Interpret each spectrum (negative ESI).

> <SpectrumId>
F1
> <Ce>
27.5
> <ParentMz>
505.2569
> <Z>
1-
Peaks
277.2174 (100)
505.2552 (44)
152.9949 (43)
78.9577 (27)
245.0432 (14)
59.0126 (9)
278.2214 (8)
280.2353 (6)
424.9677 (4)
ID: Level 3: LPG 18:3 | C24H43O9P | [M-H]-.
Annotated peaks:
  505.2552 = C24H42O9P- (precursor)
  277.2174 = C18H29O2-
  245.0432 = C6H14O8P-

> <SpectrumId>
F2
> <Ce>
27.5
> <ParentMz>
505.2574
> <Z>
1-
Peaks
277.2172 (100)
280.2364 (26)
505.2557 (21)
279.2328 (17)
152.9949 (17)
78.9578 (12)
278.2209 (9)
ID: lysophosphatidylglycerol; LPG 18:3; C24H43O9P; [M-H]-.
Annotated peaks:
  505.2557 = C24H42O9P- (precursor)
  279.2328 = C18H31O2-
  277.2172 = C18H29O2-

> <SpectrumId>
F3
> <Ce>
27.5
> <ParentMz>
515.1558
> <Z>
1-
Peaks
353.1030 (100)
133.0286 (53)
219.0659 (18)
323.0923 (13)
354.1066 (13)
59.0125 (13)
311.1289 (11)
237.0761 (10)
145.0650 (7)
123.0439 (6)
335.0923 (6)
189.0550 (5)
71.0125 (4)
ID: Likely formula C26H28O11 ([M-H]-, ion C26H27O11-). Estimated probability 1.00.
Annotated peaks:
  353.1030 = C20H17O6-
  335.0923 = C20H15O5-
  323.0923 = C19H15O5-
  311.1289 = C19H19O4-
  219.0659 = C12H11O4-

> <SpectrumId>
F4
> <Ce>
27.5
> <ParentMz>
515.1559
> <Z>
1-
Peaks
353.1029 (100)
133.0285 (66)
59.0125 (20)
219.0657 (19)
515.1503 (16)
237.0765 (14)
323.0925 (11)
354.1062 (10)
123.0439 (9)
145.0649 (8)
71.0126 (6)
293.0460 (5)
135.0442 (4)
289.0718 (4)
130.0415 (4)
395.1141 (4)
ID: Likely formula C26H28O11 ([M-H]-, ion C26H27O11-). Estimated probability 1.00.
Annotated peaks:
  395.1141 = C22H19O7-
  353.1029 = C20H17O6-
  323.0925 = C19H15O5-
  293.0460 = C17H9O5-
  289.0718 = C15H13O6-
  237.0765 = C12H13O5-

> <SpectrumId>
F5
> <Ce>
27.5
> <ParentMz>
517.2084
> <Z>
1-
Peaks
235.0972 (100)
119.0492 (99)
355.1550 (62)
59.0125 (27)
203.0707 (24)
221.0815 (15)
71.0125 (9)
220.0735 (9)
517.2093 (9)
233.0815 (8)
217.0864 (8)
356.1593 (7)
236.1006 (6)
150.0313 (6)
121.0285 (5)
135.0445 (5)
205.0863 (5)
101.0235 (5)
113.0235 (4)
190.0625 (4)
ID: Likely formula C27H34O10 ([M-H]-, ion C27H33O10-). Estimated probability 0.98.
Annotated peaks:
  517.2093 = C27H33O10- (precursor)
  355.1550 = C21H23O5-
  235.0972 = C13H15O4-
  233.0815 = C13H13O4-
  221.0815 = C12H13O4-
  135.0445 = C8H7O2-

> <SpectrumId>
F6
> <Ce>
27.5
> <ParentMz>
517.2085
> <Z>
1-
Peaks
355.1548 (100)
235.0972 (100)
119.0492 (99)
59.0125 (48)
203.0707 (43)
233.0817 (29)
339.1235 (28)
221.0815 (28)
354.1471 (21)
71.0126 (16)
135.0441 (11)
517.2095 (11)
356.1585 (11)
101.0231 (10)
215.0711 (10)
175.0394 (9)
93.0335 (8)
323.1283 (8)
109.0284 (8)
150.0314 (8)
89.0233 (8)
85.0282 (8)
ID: Likely formula C27H34O10 ([M-H]-, ion C27H33O10-). Estimated probability 0.98.
Annotated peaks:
  517.2095 = C27H33O10- (precursor)
  355.1548 = C21H23O5-
  354.1471 = C21H22O5-•
  339.1235 = C20H19O5-
  235.0972 = C13H15O4-
  233.0817 = C13H13O4-
  221.0815 = C12H13O4-
  215.0711 = C13H11O3-

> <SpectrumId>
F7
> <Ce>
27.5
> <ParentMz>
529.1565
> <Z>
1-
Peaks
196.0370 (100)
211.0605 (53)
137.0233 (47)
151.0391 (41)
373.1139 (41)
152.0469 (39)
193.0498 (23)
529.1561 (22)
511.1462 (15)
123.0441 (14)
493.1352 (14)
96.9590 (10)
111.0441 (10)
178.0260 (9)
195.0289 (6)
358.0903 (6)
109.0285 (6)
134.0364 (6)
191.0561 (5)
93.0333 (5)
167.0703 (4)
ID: C23H20F3N8O4- fits the precursor and fragments; [M-H]- of C23H21F3N8O4. Structure not assigned.
Annotated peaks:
  529.1561 = C23H20F3N8O4- (precursor)
  511.1462 = C23H18F3N8O3-
  493.1352 = C23H16F3N8O2-
  196.0370 = C7H6N3O4-
  191.0561 = C6H6F3N4-
  178.0260 = C7H4N3O3-
  152.0469 = C6H6N3O2-
  137.0233 = C5H3N3O2-•
  123.0441 = C5H5N3O-•

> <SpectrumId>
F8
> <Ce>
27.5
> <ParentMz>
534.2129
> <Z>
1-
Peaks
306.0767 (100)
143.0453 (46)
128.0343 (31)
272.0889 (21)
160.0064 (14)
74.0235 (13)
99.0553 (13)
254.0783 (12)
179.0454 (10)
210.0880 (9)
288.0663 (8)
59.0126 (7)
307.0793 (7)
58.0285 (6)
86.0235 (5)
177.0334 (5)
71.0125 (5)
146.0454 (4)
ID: Likely formula C22H37N3O10S ([M-H]-, ion C22H36N3O10S-). Likely class: Carboxylic acids and derivatives. Estimated probability 0.96.
Annotated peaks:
  306.0767 = C10H16N3O6S-
  272.0889 = C10H14N3O6-
  254.0783 = C10H12N3O5-
  210.0880 = C9H12N3O3-
  146.0454 = C5H8NO4-

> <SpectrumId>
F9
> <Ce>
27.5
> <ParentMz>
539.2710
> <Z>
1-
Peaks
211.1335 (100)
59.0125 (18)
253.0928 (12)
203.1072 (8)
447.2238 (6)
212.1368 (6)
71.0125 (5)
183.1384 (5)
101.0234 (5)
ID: Composition C24H43O13-; not identified further. Estimated probability 0.98.
Annotated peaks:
  447.2238 = C21H35O10-
  253.0928 = C9H17O8-
  211.1335 = C12H19O3-
  203.1072 = C13H15O2-

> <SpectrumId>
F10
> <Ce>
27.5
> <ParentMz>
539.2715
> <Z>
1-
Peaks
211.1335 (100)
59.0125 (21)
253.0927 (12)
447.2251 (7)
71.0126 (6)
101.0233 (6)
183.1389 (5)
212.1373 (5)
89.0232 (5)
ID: Composition C24H43O13-; not identified further. Estimated probability 0.98.
Annotated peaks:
  447.2251 = C21H35O10-
  253.0927 = C9H17O8-
  211.1335 = C12H19O3-
  183.1389 = C11H19O2-

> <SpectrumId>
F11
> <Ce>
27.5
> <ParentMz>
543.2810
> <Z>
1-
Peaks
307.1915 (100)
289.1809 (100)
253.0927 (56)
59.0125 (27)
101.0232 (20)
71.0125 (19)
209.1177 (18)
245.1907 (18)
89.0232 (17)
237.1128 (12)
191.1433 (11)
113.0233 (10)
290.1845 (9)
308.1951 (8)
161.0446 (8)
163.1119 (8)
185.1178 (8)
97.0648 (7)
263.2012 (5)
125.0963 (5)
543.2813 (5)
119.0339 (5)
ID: Composition C27H43O11-; not identified further. Estimated probability 0.99.
Annotated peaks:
  543.2813 = C27H43O11- (precursor)
  307.1915 = C18H27O4-
  289.1809 = C18H25O3-
  253.0927 = C9H17O8-
  245.1907 = C17H25O-
  237.1128 = C13H17O4-
  185.1178 = C10H17O3-

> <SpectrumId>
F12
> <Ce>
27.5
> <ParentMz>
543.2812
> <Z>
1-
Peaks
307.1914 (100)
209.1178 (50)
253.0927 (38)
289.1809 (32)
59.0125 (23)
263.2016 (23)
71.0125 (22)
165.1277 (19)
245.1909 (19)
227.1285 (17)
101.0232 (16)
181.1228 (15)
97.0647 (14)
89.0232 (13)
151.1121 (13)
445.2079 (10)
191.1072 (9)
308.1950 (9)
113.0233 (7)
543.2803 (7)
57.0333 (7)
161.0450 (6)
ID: Composition C27H43O11-; not identified further. Estimated probability 0.99.
Annotated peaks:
  543.2803 = C27H43O11- (precursor)
  445.2079 = C21H33O10-
  307.1914 = C18H27O4-
  289.1809 = C18H25O3-
  263.2016 = C17H27O2-
  253.0927 = C9H17O8-
  245.1909 = C17H25O-
  227.1285 = C12H19O4-
  209.1178 = C12H17O3-
  191.1072 = C12H15O2-
  181.1228 = C11H17O2-
  161.0450 = C6H9O5-

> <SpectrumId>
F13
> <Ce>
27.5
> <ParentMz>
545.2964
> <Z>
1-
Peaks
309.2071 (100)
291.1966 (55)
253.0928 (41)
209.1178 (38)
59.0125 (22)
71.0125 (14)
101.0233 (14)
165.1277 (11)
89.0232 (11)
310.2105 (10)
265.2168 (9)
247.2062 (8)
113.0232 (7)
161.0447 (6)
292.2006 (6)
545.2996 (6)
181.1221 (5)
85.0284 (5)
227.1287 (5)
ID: Composition C27H45O11-; not identified further. Estimated probability 0.96.
Annotated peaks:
  545.2996 = C27H45O11- (precursor)
  309.2071 = C18H29O4-
  291.1966 = C18H27O3-
  253.0928 = C9H17O8-
  227.1287 = C12H19O4-
  209.1178 = C12H17O3-

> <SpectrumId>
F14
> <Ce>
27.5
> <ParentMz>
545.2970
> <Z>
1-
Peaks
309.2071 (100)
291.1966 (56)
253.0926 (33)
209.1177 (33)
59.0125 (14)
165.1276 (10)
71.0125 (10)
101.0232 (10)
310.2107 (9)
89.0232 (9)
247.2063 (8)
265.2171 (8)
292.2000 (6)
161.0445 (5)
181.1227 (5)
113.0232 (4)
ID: Composition C27H45O11-; not identified further. Estimated probability 0.98.
Annotated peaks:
  309.2071 = C18H29O4-
  291.1966 = C18H27O3-
  265.2171 = C17H29O2-
  253.0926 = C9H17O8-
  247.2063 = C17H27O-

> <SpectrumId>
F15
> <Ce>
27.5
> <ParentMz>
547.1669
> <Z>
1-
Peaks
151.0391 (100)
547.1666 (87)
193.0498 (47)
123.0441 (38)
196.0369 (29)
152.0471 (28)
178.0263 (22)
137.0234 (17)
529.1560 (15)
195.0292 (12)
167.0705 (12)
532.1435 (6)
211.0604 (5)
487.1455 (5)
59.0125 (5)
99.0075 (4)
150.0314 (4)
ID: C23H22F3N8O5- fits the precursor and fragments; [M-H]- of C23H23F3N8O5. Structure not assigned.
Annotated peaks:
  547.1666 = C23H22F3N8O5- (precursor)
  529.1560 = C23H20F3N8O4-
  487.1455 = C21H18F3N8O3-
  178.0263 = C7H4N3O3-
  137.0234 = C5H3N3O2-•
  123.0441 = C5H5N3O-•

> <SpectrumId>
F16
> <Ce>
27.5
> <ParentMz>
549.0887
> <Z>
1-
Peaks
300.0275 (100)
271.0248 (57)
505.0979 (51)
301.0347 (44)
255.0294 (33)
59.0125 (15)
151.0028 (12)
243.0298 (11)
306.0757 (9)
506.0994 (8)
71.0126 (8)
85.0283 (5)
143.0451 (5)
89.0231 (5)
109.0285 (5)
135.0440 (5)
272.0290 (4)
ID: Likely formula C24H22O15 ([M-H]-, ion C24H21O15-). Likely class: Flavonoids. Estimated probability 0.97.
Chance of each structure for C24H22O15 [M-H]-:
  30% Quercetin 3-O-malonylglucoside, O=C(O)CC(=O)OCC1OC(Oc2c(-c3ccc(O)c(O)c3)oc3cc(O)cc(O)c3c2=O)C(O)C(O)C1O
  8% O=C(O)CC(=O)OC1C(Oc2c(-c3ccc(O)c(O)c3)oc3cc(O)cc(O)c3c2=O)OC(CO)C(O)C1O
  6% O=C(O)CC(=O)OC1C(O)C(CO)OC(Oc2c(-c3ccc(O)c(O)c3)oc3cc(O)cc(O)c3c2=O)C1O
  56% none of these
Annotated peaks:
  300.0275 = C15H8O7-•
  243.0298 = C13H7O5-

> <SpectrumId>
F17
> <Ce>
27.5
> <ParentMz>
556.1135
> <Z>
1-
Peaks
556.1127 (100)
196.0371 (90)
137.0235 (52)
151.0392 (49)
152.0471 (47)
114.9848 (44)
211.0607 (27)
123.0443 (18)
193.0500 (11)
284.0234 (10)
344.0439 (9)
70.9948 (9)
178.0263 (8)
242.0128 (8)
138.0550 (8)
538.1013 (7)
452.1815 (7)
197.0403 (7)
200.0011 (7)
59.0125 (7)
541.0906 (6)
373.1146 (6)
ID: Formula C22H17F2N9O7 ([M-H]-), rings plus double bonds: 18. No structure assigned.

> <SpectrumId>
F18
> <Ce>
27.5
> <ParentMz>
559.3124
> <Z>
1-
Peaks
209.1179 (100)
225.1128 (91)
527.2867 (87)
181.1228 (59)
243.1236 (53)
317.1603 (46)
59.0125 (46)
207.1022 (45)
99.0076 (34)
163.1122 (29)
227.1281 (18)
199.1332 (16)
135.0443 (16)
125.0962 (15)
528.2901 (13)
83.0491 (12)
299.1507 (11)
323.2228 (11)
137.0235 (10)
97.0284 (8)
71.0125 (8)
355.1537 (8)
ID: Likely formula C28H48O11 ([M-H]-, ion C28H47O11-). Estimated probability 0.99.
Annotated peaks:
  527.2867 = C27H43O10-
  323.2228 = C19H31O4-
  317.1603 = C15H25O7-
  299.1507 = C15H23O6-
  243.1236 = C12H19O5-
  225.1128 = C12H17O4-
  209.1179 = C12H17O3-
  207.1022 = C12H15O3-
  181.1228 = C11H17O2-
  163.1122 = C11H15O-

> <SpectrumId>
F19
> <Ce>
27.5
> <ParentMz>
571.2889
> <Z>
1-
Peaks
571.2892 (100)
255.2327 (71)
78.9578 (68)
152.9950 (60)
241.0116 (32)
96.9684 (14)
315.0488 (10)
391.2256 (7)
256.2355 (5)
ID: lysophosphatidylinositol; LPI 16:0; C25H49O12P; [M-H]-. Branching and the place of the chain on the backbone are not determined.
Annotated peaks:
  571.2892 = C25H48O12P- (precursor)
  391.2256 = C19H36O6P-
  315.0488 = C9H16O10P-
  255.2327 = C16H31O2-
  241.0116 = C6H10O8P-

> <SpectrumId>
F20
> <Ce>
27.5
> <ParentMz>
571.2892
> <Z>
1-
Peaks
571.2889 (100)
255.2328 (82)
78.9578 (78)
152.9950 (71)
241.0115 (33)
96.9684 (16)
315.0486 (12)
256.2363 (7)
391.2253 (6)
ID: lysophosphatidylinositol; LPI 16:0; C25H49O12P; [M-H]-.
Annotated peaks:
  571.2889 = C25H48O12P- (precursor)
  391.2253 = C19H36O6P-
  315.0486 = C9H16O10P-
  255.2328 = C16H31O2-
  241.0115 = C6H10O8P-

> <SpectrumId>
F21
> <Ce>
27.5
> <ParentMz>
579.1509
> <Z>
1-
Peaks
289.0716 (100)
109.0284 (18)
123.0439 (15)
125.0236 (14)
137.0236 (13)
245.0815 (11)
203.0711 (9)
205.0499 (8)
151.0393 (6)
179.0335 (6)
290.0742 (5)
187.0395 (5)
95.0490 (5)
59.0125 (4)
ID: C15H14O6, seen as [2M-H]-. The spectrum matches epicatechin, Oc1cc(O)c2c(c1)OC(c1ccc(O)c(O)c1)C(O)C2 (MSI level 2). Stereochemistry is not determined. (Phenylpropanoids and polyketides / Flavonoids).
Annotated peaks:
  289.0716 = C15H13O6-
  245.0815 = C14H13O4-
  203.0711 = C12H11O3-

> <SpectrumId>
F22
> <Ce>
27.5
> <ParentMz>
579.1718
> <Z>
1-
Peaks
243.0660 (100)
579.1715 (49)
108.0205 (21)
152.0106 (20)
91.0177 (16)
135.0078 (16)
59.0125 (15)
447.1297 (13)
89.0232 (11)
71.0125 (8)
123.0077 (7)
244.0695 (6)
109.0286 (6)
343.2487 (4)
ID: Likely formula C27H32O14 ([M-H]-, ion C27H31O14-). Estimated probability 0.96.
Annotated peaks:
  579.1715 = C27H31O14- (precursor)
  447.1297 = C22H23O10-
  243.0660 = C14H11O4-

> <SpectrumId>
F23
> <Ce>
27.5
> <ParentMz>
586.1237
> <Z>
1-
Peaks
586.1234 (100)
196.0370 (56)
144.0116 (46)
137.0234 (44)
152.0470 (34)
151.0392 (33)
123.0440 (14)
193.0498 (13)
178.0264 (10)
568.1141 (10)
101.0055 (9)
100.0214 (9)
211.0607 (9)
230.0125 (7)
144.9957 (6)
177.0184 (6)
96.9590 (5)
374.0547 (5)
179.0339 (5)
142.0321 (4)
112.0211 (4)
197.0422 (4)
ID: Level 4: C23H19F2N9O8 | [M-H]-.
Annotated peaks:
  586.1234 = C23H18F2N9O8- (precursor)
  568.1141 = C23H16F2N9O7-
  152.0470 = C6H6N3O2-
  144.9957 = C2H3F2O5-
  144.0116 = C2H4F2NO4-
  137.0234 = C5H3N3O2-•
  123.0440 = C5H5N3O-•

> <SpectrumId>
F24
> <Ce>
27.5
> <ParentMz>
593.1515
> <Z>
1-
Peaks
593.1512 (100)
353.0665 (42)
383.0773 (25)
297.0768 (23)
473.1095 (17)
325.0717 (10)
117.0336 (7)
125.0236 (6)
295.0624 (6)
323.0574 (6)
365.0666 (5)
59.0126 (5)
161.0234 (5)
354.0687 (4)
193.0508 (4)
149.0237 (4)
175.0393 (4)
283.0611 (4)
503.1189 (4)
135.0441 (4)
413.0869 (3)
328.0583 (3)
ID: Level 3: C27H30O15 | [M-H]- | Vicenin 2 or isomer | O=c1cc(-c2ccc(O)cc2)oc2c(C3OC(CO)C(O)C(O)C3O)c(O)c(C3OC(CO)C(O)C(O)C3O)c(O)c12. Class: Phenylpropanoids and polyketides > Flavonoids.
Annotated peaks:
  593.1512 = C27H29O15- (precursor)
  473.1095 = C23H21O11-
  383.0773 = C20H15O8-
  365.0666 = C20H13O7-
  353.0665 = C19H13O7-
  325.0717 = C18H13O6-
  323.0574 = C18H11O6-
  297.0768 = C17H13O5-
  295.0624 = C17H11O5-
  283.0611 = C16H11O5-

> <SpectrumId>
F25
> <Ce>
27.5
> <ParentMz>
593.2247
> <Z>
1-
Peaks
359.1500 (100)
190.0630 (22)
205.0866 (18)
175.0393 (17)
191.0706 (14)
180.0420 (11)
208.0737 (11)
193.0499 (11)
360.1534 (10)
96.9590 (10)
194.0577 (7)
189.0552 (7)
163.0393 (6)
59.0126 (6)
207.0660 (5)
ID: Best formula C29H29F3N8O3 as [M-H]-; not identified further.
Annotated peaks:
  359.1500 = C19H18F3N4-
  208.0737 = C9H10N3O3-
  194.0577 = C8H8N3O3-
  180.0420 = C7H6N3O3-

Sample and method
Study organism: Artocarpus heterophyllus
Instrument: Q Exactive
Study: Reference metabolome of Artocarpus heterophyllus, several tissues, redundant spectra removed
